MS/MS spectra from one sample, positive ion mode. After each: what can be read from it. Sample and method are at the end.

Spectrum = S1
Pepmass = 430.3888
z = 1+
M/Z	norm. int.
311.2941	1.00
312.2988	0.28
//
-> Ion formula C25H52NO4+; adduct and structure open. Estimated probability 0.97. It comes off at 484 s.
Peak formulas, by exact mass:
311.2941: C20H39O2+

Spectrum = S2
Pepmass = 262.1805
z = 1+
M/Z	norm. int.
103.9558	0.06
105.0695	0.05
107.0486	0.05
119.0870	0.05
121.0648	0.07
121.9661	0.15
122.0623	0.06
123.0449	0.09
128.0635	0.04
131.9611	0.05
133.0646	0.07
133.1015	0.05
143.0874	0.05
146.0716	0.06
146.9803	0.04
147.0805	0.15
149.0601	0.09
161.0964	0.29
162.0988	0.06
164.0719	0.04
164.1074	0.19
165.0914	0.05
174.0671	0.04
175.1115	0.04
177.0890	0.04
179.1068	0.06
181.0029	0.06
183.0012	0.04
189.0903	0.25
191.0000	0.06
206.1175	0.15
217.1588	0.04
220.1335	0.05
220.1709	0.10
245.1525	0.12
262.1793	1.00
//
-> Ion formula C16H24NO2+; adduct and structure open. Estimated probability 0.98. It comes off at 788 s.
Peak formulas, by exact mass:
262.1793: precursor
220.1335: C13H18NO2+
217.1588: C15H21O+
206.1175: C12H16NO2+
179.1068: C11H15O2+
175.1115: C12H15O+
174.0671: C11H10O2+•
165.0914: C10H13O2+
164.1074: C10H14NO+
161.0964: C11H13O+
149.0601: C9H9O2+
147.0805: C10H11O+
133.1015: C10H13+
133.0646: C9H9O+
123.0449: C7H7O2+
121.0648: C8H9O+
107.0486: C7H7O+
105.0695: C8H9+

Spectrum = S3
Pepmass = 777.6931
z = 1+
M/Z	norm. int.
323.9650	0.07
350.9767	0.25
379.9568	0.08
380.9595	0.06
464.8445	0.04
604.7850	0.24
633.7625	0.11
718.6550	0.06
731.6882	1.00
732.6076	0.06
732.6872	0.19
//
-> Ion formula C47H94NaO6+; adduct and structure open. Estimated probability 0.92. It comes off at 313 s.
Peak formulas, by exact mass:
731.6882: C46H92NaO4+

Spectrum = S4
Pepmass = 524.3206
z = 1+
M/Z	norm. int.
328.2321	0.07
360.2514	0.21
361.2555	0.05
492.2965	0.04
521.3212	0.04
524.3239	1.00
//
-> Ion C28H46NO8+, likely [M+H]+ of C28H45NO8; structure open. Estimated probability 0.95. It comes off at 296 s.
Peak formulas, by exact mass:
524.3239: precursor
492.2965: C27H42NO7+

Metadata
Organism: Homo sapiens
Mass spectrometer: maXis
Preparation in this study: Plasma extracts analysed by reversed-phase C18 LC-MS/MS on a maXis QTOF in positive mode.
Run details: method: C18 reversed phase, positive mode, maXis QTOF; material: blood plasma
Study: ONR - Human-Plasma - QTOF
Tags: human, plasma
MassIVE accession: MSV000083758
